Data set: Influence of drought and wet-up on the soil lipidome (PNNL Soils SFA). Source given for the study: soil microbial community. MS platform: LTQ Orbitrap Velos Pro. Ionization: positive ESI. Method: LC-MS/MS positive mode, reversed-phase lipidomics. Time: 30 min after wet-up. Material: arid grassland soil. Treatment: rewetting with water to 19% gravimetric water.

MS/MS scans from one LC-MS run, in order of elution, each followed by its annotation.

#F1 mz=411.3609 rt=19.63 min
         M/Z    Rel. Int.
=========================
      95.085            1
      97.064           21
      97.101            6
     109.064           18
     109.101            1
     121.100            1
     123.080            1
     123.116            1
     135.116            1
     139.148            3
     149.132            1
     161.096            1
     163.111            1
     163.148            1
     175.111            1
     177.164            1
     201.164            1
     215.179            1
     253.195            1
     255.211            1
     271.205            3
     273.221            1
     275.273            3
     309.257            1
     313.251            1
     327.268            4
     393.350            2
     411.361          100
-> C29H47O+; most likely C29H46O as [M+H]+. No structure assigned. Class: Steroids and steroid derivatives.
Peak assignments: 411.361 = precursor | 393.350 = C29H45+ | 327.268 = C23H35O+ | 309.257 = C23H33+ | 275.273 = C20H35+ | 273.221 = C19H29O+ | 271.205 = C19H27O+ | 255.211 = C19H27+ | 253.195 = C19H25+ | 177.164 = C13H21+ | 163.148 = C12H19+ | 149.132 = C11H17+ | 139.148 = C10H19+ | 135.116 = C10H15+ | 123.116 = C9H15+ | 123.080 = C8H11O+ | 109.101 = C8H13+ | 109.064 = C7H9O+ | 97.101 = C7H13+ | 97.064 = C6H9O+ | 95.085 = C7H11+
Structure candidates for C29H46O [M+H]+, most likely first: Stigmasta-4,22-dien-3-one, CCC(C=CC(C)C1CCC2C3CCC4=CC(=O)CCC4(C)C3CCC12C)C(C)C (0.43) | C=C(C)C(C)(C)CCC(C)C1CCC2C3CCC4=CC(=O)CCC4(C)C3CCC12C (0.04) | CCC(=CCC(C)C)C(C)C1CCC2C3CCC4=CC(=O)CCC4(C)C3CCC12C (0.03) | not listed (0.50)

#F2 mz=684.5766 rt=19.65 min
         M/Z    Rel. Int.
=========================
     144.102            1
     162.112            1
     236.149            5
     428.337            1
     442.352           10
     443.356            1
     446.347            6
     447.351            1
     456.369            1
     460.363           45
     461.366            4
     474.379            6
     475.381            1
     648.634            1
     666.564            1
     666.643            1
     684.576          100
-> DGTS 30:0, C40H77NO7, [M+H]+; DGTS or DGTA betaine lipid by its class-specific fragments.
Peak assignments: 684.576 = precursor | 474.379 = C26H52NO6+ | 460.363 = C25H50NO6+ | 446.347 = C24H48NO6+ | 442.352 = C25H48NO5+ | 236.149 = C10H22NO5+

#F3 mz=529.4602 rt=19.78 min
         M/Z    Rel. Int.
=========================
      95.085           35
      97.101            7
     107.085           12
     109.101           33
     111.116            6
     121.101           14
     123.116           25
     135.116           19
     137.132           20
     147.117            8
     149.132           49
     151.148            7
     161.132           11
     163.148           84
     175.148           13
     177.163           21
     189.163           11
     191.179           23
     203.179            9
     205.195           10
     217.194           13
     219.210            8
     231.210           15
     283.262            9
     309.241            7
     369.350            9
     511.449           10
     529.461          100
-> C35H61O3+; most likely C35H60O3 as [M+H]+. No structure assigned. Class: Prenol lipids.
Peak assignments: 529.461 = precursor | 511.449 = C35H59O2+ | 369.350 = C27H45+ | 309.241 = C19H33O3+ | 283.262 = C18H35O2+ | 231.210 = C17H27+ | 219.210 = C16H27+ | 217.194 = C16H25+ | 205.195 = C15H25+ | 203.179 = C15H23+ | 191.179 = C14H23+ | 189.163 = C14H21+ | 177.163 = C13H21+ | 175.148 = C13H19+ | 163.148 = C12H19+ | 161.132 = C12H17+ | 151.148 = C11H19+ | 149.132 = C11H17+ | 147.117 = C11H15+ | 137.132 = C10H17+ | 135.116 = C10H15+ | 123.116 = C9H15+ | 121.101 = C9H13+ | 111.116 = C8H15+ | 109.101 = C8H13+ | 107.085 = C8H11+ | 97.101 = C7H13+ | 95.085 = C7H11+

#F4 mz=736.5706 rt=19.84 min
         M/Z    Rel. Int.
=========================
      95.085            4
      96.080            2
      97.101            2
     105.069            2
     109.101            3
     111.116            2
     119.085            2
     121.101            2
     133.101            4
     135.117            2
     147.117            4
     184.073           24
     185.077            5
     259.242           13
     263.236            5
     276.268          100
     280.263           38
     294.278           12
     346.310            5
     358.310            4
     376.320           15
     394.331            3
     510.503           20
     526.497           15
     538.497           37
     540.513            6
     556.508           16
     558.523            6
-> C43H78NO8+; most likely C43H77NO8 as [M+H]+. No structure assigned. Class: Sphingolipids.
Peak assignments: 558.523 = C37H68NO2+ | 556.508 = C37H66NO2+ | 540.513 = C37H66NO+ | 538.497 = C37H64NO+ | 526.497 = C36H64NO+ | 510.503 = C36H64N+ | 376.320 = C24H42NO2+ | 346.310 = C23H40NO+ | 294.278 = C19H36NO+ | 280.263 = C18H34NO+ | 276.268 = C19H34N+ | 263.236 = C18H31O+ | 259.242 = C19H31+ | 184.073 = C9H12O4+• | 133.101 = C10H13+

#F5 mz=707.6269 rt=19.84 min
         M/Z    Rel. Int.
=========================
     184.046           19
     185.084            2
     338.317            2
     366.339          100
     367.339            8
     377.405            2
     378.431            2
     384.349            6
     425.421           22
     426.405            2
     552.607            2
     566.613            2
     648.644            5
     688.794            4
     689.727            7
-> Not annotated.

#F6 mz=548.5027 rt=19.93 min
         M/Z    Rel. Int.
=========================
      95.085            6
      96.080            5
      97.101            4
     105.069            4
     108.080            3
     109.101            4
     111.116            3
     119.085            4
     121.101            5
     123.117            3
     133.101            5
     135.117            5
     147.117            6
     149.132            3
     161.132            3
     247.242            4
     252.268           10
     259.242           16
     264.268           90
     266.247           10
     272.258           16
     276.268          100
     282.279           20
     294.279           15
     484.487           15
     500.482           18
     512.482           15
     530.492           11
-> Fragments are those of a ceramide. Mass fits Cer 35:3;O2, C35H65NO3, as [M+H]+. Only the total of carbons and double bonds is known.
Peak assignments: 530.492 = C35H64NO2+ | 512.482 = C35H62NO+ | 500.482 = C34H62NO+ | 484.487 = C34H62N+ | 294.279 = C19H36NO+ | 282.279 = C18H36NO+ | 276.268 = C19H34N+ | 272.258 = C16H34NO2+ | 266.247 = C17H32NO+ | 264.268 = C18H34N+ | 259.242 = C19H31+ | 252.268 = C17H34N+ | 147.117 = C11H15+ | 135.117 = C10H15+ | 133.101 = C10H13+ | 121.101 = C9H13+ | 109.101 = C8H13+ | 105.069 = C8H9+ | 97.101 = C7H13+ | 96.080 = C6H10N+ | 95.085 = C7H11+

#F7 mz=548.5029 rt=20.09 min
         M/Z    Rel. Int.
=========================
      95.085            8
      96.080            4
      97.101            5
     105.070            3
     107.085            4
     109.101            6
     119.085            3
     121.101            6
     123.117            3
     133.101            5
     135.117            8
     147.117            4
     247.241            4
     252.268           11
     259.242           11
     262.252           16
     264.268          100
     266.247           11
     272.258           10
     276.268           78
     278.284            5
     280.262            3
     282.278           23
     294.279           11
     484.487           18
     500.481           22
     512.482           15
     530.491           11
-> Cer 35:3;O2, C35H65NO3, [M+H]+; ceramide by its class-specific fragments.
Peak assignments: 530.491 = C35H64NO2+ | 512.482 = C35H62NO+ | 500.481 = C34H62NO+ | 484.487 = C34H62N+ | 294.279 = C19H36NO+ | 282.278 = C18H36NO+ | 278.284 = C19H36N+ | 276.268 = C19H34N+ | 272.258 = C16H34NO2+ | 266.247 = C17H32NO+ | 264.268 = C18H34N+ | 262.252 = C18H32N+ | 259.242 = C19H31+ | 252.268 = C17H34N+ | 147.117 = C11H15+ | 135.117 = C10H15+ | 133.101 = C10H13+ | 121.101 = C9H13+ | 109.101 = C8H13+ | 97.101 = C7H13+ | 96.080 = C6H10N+ | 95.085 = C7H11+

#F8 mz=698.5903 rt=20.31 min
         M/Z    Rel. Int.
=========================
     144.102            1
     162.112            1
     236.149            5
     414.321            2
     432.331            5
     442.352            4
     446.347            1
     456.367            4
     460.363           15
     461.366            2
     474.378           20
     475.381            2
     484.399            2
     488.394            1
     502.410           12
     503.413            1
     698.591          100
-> Level 3: DGTS 31:0 | C41H79NO7 | [M+H]+.
Peak assignments: 698.591 = precursor | 502.410 = C28H56NO6+ | 488.394 = C27H54NO6+ | 484.399 = C28H54NO5+ | 474.378 = C26H52NO6+ | 460.363 = C25H50NO6+ | 456.367 = C26H50NO5+ | 446.347 = C24H48NO6+ | 442.352 = C25H48NO5+ | 432.331 = C23H46NO6+ | 414.321 = C23H44NO5+ | 236.149 = C10H22NO5+ | 144.102 = C7H14NO2+

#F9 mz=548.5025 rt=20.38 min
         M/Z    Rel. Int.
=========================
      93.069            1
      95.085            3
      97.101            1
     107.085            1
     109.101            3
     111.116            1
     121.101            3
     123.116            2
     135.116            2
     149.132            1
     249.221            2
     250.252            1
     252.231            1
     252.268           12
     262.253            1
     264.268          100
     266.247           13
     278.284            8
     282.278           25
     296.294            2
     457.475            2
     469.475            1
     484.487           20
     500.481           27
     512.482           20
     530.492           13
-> Fragments are those of a ceramide. Mass fits Cer 18:1;O2/17:2, C35H65NO3, as [M+H]+.
Peak assignments: 530.492 = C35H64NO2+ | 512.482 = C35H62NO+ | 500.481 = C34H62NO+ | 484.487 = C34H62N+ | 282.278 = C18H36NO+ | 278.284 = C19H36N+ | 266.247 = C17H32NO+ | 264.268 = C18H34N+ | 252.268 = C17H34N+

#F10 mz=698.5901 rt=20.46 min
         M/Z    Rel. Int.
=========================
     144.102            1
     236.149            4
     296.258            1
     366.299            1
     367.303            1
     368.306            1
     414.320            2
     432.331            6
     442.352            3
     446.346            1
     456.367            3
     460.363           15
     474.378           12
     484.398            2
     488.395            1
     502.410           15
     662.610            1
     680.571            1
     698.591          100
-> Fragments are those of a DGTS or DGTA betaine lipid. Mass fits DGTS 31:0, C41H79NO7, as [M+H]+.
Peak assignments: 698.591 = precursor | 502.410 = C28H56NO6+ | 488.395 = C27H54NO6+ | 484.398 = C28H54NO5+ | 474.378 = C26H52NO6+ | 460.363 = C25H50NO6+ | 456.367 = C26H50NO5+ | 446.346 = C24H48NO6+ | 442.352 = C25H48NO5+ | 432.331 = C23H46NO6+ | 414.320 = C23H44NO5+ | 366.299 = C22H40NO3+ | 296.258 = C18H34NO2+ | 236.149 = C10H22NO5+ | 144.102 = C7H14NO2+

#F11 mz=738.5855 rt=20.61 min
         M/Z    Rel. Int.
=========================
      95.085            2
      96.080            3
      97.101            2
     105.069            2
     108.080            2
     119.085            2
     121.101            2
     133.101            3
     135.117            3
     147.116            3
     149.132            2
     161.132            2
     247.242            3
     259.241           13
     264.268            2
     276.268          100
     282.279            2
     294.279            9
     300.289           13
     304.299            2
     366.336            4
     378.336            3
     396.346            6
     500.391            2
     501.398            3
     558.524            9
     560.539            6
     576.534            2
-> C43H80NO8+; most likely C43H79NO8 as [M+H]+. No structure assigned. Class: Sphingolipids.
Peak assignments: 560.539 = C37H70NO2+ | 558.524 = C37H68NO2+ | 396.346 = C24H46NO3+ | 366.336 = C23H44NO2+ | 300.289 = C18H38NO2+ | 294.279 = C19H36NO+ | 276.268 = C19H34N+ | 259.241 = C19H31+

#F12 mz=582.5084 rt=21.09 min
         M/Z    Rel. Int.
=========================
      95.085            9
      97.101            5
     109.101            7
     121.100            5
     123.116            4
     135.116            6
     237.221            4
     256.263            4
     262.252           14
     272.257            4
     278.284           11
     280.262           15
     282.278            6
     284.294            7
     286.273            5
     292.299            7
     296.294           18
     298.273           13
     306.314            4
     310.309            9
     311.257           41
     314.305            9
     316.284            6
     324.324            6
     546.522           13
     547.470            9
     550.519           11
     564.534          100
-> [M+NH4]+ of DG 16:1_16:1, C35H64O5 (rule-based lipid annotation).
Peak assignments: 547.470 = C35H63O4+ | 324.324 = C21H42NO+ | 316.284 = C18H38NO3+ | 314.305 = C19H40NO2+ | 311.257 = C19H35O3+ | 310.309 = C20H40NO+ | 306.314 = C21H40N+ | 298.273 = C18H36NO2+ | 296.294 = C19H38NO+ | 292.299 = C20H38N+ | 286.273 = C17H36NO2+ | 284.294 = C18H38NO+ | 282.278 = C18H36NO+ | 280.262 = C18H34NO+ | 278.284 = C19H36N+ | 272.257 = C16H34NO2+ | 262.252 = C18H32N+ | 256.263 = C16H34NO+ | 237.221 = C16H29O+ | 135.116 = C10H15+ | 123.116 = C9H15+ | 121.100 = C9H13+ | 109.101 = C8H13+ | 97.101 = C7H13+ | 95.085 = C7H11+

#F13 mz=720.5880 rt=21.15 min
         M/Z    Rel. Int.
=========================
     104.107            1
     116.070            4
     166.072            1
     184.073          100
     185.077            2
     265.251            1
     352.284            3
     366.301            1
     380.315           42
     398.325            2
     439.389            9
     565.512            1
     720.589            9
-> Lipid: PC O-32:0 (C40H82NO7P, [M+H]+).
Peak assignments: 720.589 = precursor | 380.315 = C23H42NO3+ | 184.073 = C5H15NO4P+

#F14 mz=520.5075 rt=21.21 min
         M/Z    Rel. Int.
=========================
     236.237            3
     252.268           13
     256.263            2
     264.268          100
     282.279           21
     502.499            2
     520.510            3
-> Composition C34H66NO2+; not identified further. Class: Sphingolipids.
Peak assignments: 520.510 = precursor | 282.279 = C18H36NO+ | 264.268 = C18H34N+ | 252.268 = C17H34N+

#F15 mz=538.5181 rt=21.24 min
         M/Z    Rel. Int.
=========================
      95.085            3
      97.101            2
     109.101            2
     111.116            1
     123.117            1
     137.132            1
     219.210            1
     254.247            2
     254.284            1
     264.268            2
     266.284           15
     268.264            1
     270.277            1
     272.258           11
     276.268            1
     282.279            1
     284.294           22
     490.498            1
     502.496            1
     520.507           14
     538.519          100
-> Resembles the [M+H]+ spectrum of Cer 40:1;O2 (m/z 622.6133); the precursor differs by -C6H12. (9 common, 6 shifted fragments) Formula C34H67NO3, [M+H]+. Probably C6H12 fewer (shorter chain); the site is not known. The scaffold is a hypothesis.
Peak assignments: 538.519 = precursor | 520.507 = C34H66NO2+ | 502.496 = C34H64NO+ | 490.498 = C33H64NO+ | 284.294 = C18H38NO+ | 272.258 = C16H34NO2+ | 266.284 = C18H36N+ | 254.284 = C17H36N+ | 254.247 = C16H32NO+ | 219.210 = C16H27+ | 137.132 = C10H17+ | 123.117 = C9H15+ | 111.116 = C8H15+ | 109.101 = C8H13+ | 97.101 = C7H13+ | 95.085 = C7H11+

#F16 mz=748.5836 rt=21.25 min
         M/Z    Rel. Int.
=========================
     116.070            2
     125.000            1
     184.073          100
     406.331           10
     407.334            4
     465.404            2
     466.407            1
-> Fragments are those of a phosphatidylcholine. Mass fits PC 33:0, C41H82NO8P, as [M+H]+.
Peak assignments: 406.331 = C25H44NO3+ | 184.073 = C5H15NO4P+

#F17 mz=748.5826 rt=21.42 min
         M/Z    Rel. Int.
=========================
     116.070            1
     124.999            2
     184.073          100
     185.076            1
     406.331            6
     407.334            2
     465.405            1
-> Fragments are those of a phosphatidylcholine. Mass fits PC 33:0, C41H82NO8P, as [M+H]+.
Peak assignments: 406.331 = C25H44NO3+ | 184.073 = C5H15NO4P+

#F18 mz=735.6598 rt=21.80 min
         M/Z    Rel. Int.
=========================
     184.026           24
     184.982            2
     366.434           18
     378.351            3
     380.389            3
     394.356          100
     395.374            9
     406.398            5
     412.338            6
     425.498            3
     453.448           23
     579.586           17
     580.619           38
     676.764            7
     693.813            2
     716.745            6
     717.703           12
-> No confident match or formula.

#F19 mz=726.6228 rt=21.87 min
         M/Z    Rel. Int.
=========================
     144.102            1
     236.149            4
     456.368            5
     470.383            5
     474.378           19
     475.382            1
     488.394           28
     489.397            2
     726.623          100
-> Lipid: DGTS 33:0 (C43H83NO7, [M+H]+).
Peak assignments: 726.623 = precursor | 488.394 = C27H54NO6+ | 474.378 = C26H52NO6+ | 470.383 = C27H52NO5+ | 456.368 = C26H50NO5+ | 236.149 = C10H22NO5+

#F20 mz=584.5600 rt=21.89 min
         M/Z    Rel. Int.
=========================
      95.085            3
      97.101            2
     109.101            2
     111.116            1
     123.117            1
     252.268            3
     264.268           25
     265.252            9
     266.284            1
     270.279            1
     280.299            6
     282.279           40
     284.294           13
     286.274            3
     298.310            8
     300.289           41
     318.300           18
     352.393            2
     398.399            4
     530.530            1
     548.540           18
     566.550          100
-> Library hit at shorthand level: Cer 36:0;O3 | C36H73NO4 | [M+H]+. (ceramide).
Peak assignments: 566.550 = C36H72NO3+ | 548.540 = C36H70NO2+ | 530.530 = C36H68NO+ | 318.300 = C18H40NO3+ | 300.289 = C18H38NO2+ | 284.294 = C18H38NO+ | 282.279 = C18H36NO+ | 265.252 = C18H33O+ | 264.268 = C18H34N+ | 252.268 = C17H34N+ | 95.085 = C7H11+
